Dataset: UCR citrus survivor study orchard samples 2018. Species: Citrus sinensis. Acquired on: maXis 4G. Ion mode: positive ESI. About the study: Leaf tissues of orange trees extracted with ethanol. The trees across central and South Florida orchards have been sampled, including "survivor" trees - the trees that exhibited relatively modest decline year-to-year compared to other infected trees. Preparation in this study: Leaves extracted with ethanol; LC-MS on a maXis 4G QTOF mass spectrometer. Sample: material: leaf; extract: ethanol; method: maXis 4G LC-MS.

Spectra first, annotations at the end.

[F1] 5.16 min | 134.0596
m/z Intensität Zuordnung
79.0539 3 C6H7+
81.0342 1 C5H5O+
81.0720 1
87.0984 1
91.0538 6 C7H7+
106.0427 1
106.0653 10 C7H8N+
107.0473 1
109.0609 1
116.0491 12 C8H6N+
119.0608 1
123.0260 1
132.0463 1
134.0596 100 C8H8NO+ (precursor)
[F2] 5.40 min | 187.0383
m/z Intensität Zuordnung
103.0522 1
115.0546 4 C9H7+
116.0582 1
128.0608 1
131.0487 41 C9H7O+
132.0528 4
133.0635 1
141.0691 1
143.0484 3 C10H7O+
145.0645 1
158.0704 1
159.0441 12 C10H7O2+
160.0477 2
171.0424 2
185.0593 2
187.0389 100 C11H7O3+ (precursor)
[F3] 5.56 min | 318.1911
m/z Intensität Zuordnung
107.0850 21 C8H11+
108.0895 2
117.0693 4 C9H9+
125.0955 2
135.0797 51 C9H11O+
136.0832 4
145.0621 2
153.0901 3
159.1171 1
160.0395 4
163.0751 54 C10H11O2+
164.0799 4
167.1065 10 C10H15O2+
168.1084 2
177.0919 2
181.1223 48 C11H17O2+
182.1259 6
191.1044 5
195.1007 12
196.1052 3
201.1640 1
209.1175 20 C12H17O3+
210.1218 2
219.1763 2
227.1298 2
237.1125 2
241.1433 53 C13H21O4+
242.1482 7
243.1500 2
255.1189 3
259.0923 2
269.1376 100 C14H21O5+
270.1421 16
301.0926 1
301.1688 1
316.1143 4
[F4] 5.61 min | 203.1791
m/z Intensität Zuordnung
79.0541 4 C6H7+
81.0689 8 C6H9+
82.0735 1
91.0545 2 C7H7+
93.0694 6 C7H9+
95.0845 13 C7H11+
96.0878 1
98.1069 1
105.0691 6 C8H9+
107.0846 7 C8H11+
108.0902 1
109.1004 12 C8H13+
110.1061 1
117.0690 1 C9H9+
119.0845 8 C9H11+
121.0968 1
123.1157 5 C9H15+
126.9965 1
128.0610 1
128.9532 1
133.1011 5 C10H13+
134.0431 1
137.1367 1
143.0417 1
147.0716 1
147.1160 12 C11H15+
148.1256 3
155.9963 1
159.1183 1
160.0148 1
160.1231 1
161.1308 8
162.1339 1
175.1472 3 C13H19+
180.0796 1
203.1789 100 C15H23+ (precursor)
[F5] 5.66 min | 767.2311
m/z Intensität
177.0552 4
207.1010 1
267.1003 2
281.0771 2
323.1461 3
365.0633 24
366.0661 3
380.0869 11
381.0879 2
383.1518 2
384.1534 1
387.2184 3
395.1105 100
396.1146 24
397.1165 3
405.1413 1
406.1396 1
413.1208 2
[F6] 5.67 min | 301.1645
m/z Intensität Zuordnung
107.0850 61 C8H11+
108.0897 3
117.0698 7 C9H9+
135.0800 100 C9H11O+
136.0842 8
139.1125 2
145.0645 4
153.0906 5 C9H13O2+
155.0838 2
163.0750 93 C10H11O2+
164.0784 11
167.1066 23 C10H15O2+
168.1131 2
177.0900 4
181.1220 81 C11H17O2+
182.1259 10
191.1063 12 C12H15O2+
192.1088 2
195.1017 23 C11H15O3+
196.1056 3
197.0961 2
209.1181 43
210.1206 5
227.1283 6
237.1103 3
241.1435 81 C13H21O4+
242.1478 15
248.0911 9
255.1246 4
258.0752 8
269.0655 4
269.1382 45 C14H21O5+
270.1417 6
281.0776 2
286.0688 3
287.0776 7
[F7] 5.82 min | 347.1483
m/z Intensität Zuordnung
85.0645 10 C5H9O+
128.0605 2
143.0847 1
147.0439 2
159.0435 1
171.0796 2
175.0379 22 C10H7O3+
176.0407 2
185.0601 1
187.0373 3
189.0162 2
191.0341 2
199.0385 2
199.0745 5 C13H11O2+
203.0334 3
203.0686 5 C12H11O3+
215.0706 2
217.0848 5 C13H13O3+
227.0696 47 C14H11O3+
228.0741 6
245.0803 100 C14H13O4+
246.0836 13
325.1001 1
329.1383 38 C19H21O5+
330.1414 7
347.1484 3 C19H23O6+ (precursor)
[F8] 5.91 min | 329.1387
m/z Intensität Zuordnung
85.0651 11 C5H9O+
128.0610 3
155.0839 2
175.0383 22 C10H7O3+
176.0428 2
183.0778 2
187.0392 2
189.0534 2
199.0377 2
199.0750 2
200.0751 2
203.0341 3
211.0718 2
217.0511 1
217.0854 3
227.0701 56 C14H11O3+
228.0737 8
229.0852 5 C14H13O3+
235.0958 2
239.0725 5
241.0486 4 C14H9O4+
243.0634 2
245.0813 100 C14H13O4+
246.0856 16
253.0852 2
255.0660 3
259.0985 4
271.0962 11 C16H15O4+
284.0514 1
285.1119 5 C17H17O4+
286.1104 1
297.1115 6 C18H17O4+
298.1177 1
327.1197 48
327.1601 55
329.1392 38 C19H21O5+ (precursor)
[F9] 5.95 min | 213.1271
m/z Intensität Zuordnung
105.0678 2
115.0544 3 C9H7+
121.0647 5 C8H9O+
127.0548 2
128.0610 10 C10H8+•
129.0687 7 C10H9+
141.0694 4 C11H9+
142.0768 2
143.0857 3 C11H11+
145.0634 10 C10H9O+
152.0606 2
153.0683 5
154.0754 3
155.0848 6 C12H11+
157.0654 4
158.0713 5 C11H10O+•
159.0797 8 C11H11O+
165.0698 6 C13H9+
166.0777 6 C13H10+•
167.0842 9 C13H11+
168.0911 3
169.0656 5
170.0721 2
171.0811 30
172.0869 23 C12H12O+•
173.0934 5
181.1002 7 C14H13+
182.1084 7 C14H14+•
183.0799 17 C13H11O+
183.1139 2
184.0873 7 C13H12O+•
185.0952 16 C13H13O+
197.0950 4 C14H13O+
198.1034 35 C14H14O+•
199.1072 3
213.1276 100 C15H17O+ (precursor)
[F10] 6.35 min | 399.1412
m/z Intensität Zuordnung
109.1001 2
119.0850 1
130.0874 3
131.0897 1
134.0631 1
189.0539 1
205.0487 4 C11H9O4+
206.0510 1
215.0699 1
217.0570 1
218.0589 1
233.0809 23 C13H13O4+
234.0862 2
245.0834 1
258.0746 1
263.1282 1
272.0714 1
275.0887 4 C13H16NaO5+
297.0736 70
298.0769 12
299.0871 1
315.0837 37
316.0882 4
317.0908 1
349.0715 1
379.2625 1
386.1068 1
397.1814 1
399.1421 100 C20H24NaO7+ (precursor)
[F11] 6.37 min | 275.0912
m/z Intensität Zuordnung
149.0588 2
162.0304 1
173.0587 1
175.0367 1
177.0542 6 C10H9O3+
189.0537 1
190.0608 2
202.0256 3
205.0488 27 C11H9O4+
206.0537 2
215.0687 1
217.0494 8 C12H9O4+
218.0560 6
219.0605 1
230.0567 1
233.0807 100 C13H13O4+
234.0843 15
235.0877 2
245.0797 2
275.0911 9 C15H15O5+ (precursor)
[F12] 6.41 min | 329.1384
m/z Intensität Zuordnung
155.0867 7
168.0545 5
171.0806 6 C12H11O+
175.0378 6 C10H7O3+
183.0784 8
184.0551 3
187.0376 8 C11H7O3+
201.0568 4
203.0348 5
213.0552 9
214.0594 7
217.0852 13 C13H13O3+
225.0897 4 C15H13O2+
227.0707 44 C14H11O3+
229.0470 5
229.0855 18 C14H13O3+
239.0704 26 C15H11O3+
241.0508 9
243.0685 6
245.0799 64 C14H13O4+
246.0830 12
254.0959 3
255.0641 10 C15H11O4+
256.0721 4
259.0964 7 C15H15O4+
271.0972 22
272.1011 4
281.1137 3
285.1115 12 C17H17O4+
286.1159 4
287.1262 8 C17H19O4+
297.1109 12 C18H17O4+
298.1201 4
303.2405 4
327.1600 64
329.1374 100 C19H21O5+ (precursor)
[F13] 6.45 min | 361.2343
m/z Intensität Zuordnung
81.0305 4 C3H6NaO+
81.0702 1
95.0847 1
105.0693 3 C8H9+
107.0836 1
109.0998 1
119.0845 1
121.1001 1
123.1181 1
125.0563 6 C5H10NaO2+
131.0852 1
143.0700 1
145.0977 1
151.1128 1
159.1138 1
161.1317 5 C12H17+
162.1350 1
175.1489 1
198.1429 1
201.1279 2
202.0481 1
259.0950 1
259.1663 34 C15H24NaO2+
260.1709 5
275.0922 1
277.1775 1
329.0618 1
359.1108 2
359.2176 6
361.2344 100 C20H34NaO4+ (precursor)
[F14] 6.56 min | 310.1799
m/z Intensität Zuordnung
77.0384 1
91.0533 1
103.0527 1
105.0328 99 C7H5O+
106.0363 8
107.0839 1
121.0645 85 C8H9O+
122.0654 7
133.0643 2
148.0740 2
189.1256 12
190.1274 2
207.1388 4
214.0636 1
225.0905 2
242.1174 100 C15H16NO2+
243.1206 23
244.1270 2
245.1185 2
267.1023 10
268.1016 4
283.0970 1
285.1079 1
294.0763 7
295.0786 3
310.1803 18 C20H24NO2+ (precursor)
[F15] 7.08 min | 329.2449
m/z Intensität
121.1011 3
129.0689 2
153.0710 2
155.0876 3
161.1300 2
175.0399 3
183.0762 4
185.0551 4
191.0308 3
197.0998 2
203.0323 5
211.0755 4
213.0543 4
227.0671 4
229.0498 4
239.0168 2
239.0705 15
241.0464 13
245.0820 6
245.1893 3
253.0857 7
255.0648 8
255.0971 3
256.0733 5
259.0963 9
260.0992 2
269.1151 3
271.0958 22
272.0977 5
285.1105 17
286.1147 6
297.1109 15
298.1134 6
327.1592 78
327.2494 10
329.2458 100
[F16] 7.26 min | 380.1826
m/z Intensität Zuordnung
79.0568 3
109.1001 3 C8H13+
116.0497 4 C8H6N+
119.0858 5 C9H11+
121.0979 3
123.1150 3
134.0587 72 C8H8NO+
145.0641 3 C10H9O+
147.1149 6
152.0694 6 C8H10NO2+
155.0852 4 C12H11+
161.0939 10 C9H14NaO+
161.1303 3
172.0757 3 C11H10NO+
173.1326 4 C13H17+
176.0703 3
196.1135 3
198.0882 3
201.1640 7 C15H21+
209.0812 4 C11H13O4+
217.0485 3
218.1175 37 C13H16NO2+
224.1053 14 C15H14NO+
225.1062 3
226.0859 11 C14H12NO2+
256.1321 75 C16H18NO2+
257.1363 15
258.0818 3
259.0996 3
278.1119 3
313.1424 18 C19H21O4+
319.2415 3
337.2538 3
363.2675 13
364.2706 5
380.1830 100 C21H27NNaO4+ (precursor)
[F17] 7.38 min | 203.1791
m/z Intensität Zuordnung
79.0529 1
81.0692 14 C6H9+
83.0879 1
91.0527 1
93.0690 7 C7H9+
95.0849 21 C7H11+
97.1002 3 C7H13+
105.0687 12 C8H9+
106.0711 1
107.0856 11 C8H11+
109.1008 36 C8H13+
110.1017 2
111.1149 1
119.0849 21 C9H11+
120.0889 4
121.0399 1
121.0999 11 C9H13+
122.1055 1
123.1158 22 C9H15+
133.1005 18 C10H13+
134.1052 1
135.1161 13 C10H15+
137.1322 3 C10H17+
138.1367 1
145.0664 1
145.1011 3 C11H13+
147.1166 32 C11H15+
148.1179 3
149.1314 20 C11H17+
160.1220 1
161.0948 3
161.1319 12 C12H17+
162.1386 2
163.1473 1
175.1470 3 C13H19+
203.1790 100 C15H23+ (precursor)
[F18] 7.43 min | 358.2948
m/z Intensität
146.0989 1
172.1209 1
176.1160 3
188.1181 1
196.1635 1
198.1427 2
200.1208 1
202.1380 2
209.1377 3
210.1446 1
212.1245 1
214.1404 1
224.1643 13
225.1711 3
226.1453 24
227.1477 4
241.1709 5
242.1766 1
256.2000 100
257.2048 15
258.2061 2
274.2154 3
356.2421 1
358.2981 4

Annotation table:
F1 (134.0596): Ion formula C8H8NO+; adduct and structure open. Possibly formed in the source.
F2 (187.0383): Ion formula C11H7O3+; adduct and structure open.
F3 (318.1911): Likely formula C15H24O6 ([M+NH4]+, ion C15H28NO6+).
F4 (203.1791): Ion formula C15H23+; adduct and structure open.
F5 (767.2311): Ion formula C40H40NaO14+; adduct and structure open. Class: Flavonoids.
F6 (301.1645): Likely formula C15H24O6 ([M+H]+, ion C15H25O6+).
F7 (347.1483): Ion formula C19H23O6+; adduct and structure open.
F8 (329.1387): Ion formula C19H21O5+; adduct and structure open. Class: Coumarins and derivatives.
F9 (213.1271): Ion formula C15H17O+; adduct and structure open.
F10 (399.1412): Likely formula C20H24O7 ([M+Na]+, ion C20H24NaO7+).
F11 (275.0912): Ion formula C15H15O5+; adduct and structure open.
F12 (329.1384): Ion formula C19H21O5+; adduct and structure open.
F13 (361.2343): Likely formula C20H34O4 ([M+Na]+, ion C20H34NaO4+). Class: Prenol lipids.
F14 (310.1799): Ion formula C20H24NO2+; adduct and structure open. Class: Benzene and substituted derivatives.
F15 (329.2449): Unknown.
F16 (380.1826): Likely formula C21H27NO4 ([M+Na]+, ion C21H27NNaO4+).
Structure candidates for C21H27NO4 [M+Na]+, most likely first: 9% C=C(C)C(Cc1c(OC)c2ccccc2n(C)c1=O)OC(=O)CC(C)C (in silico); 8% CCCCC(=O)OC1C=CC23CCN(C)c4ccc(OC)c(c42)OC3C1; 83% not listed
F17 (203.1791): Ion formula C15H23+; adduct and structure open.
F18 (358.2948): Unknown.
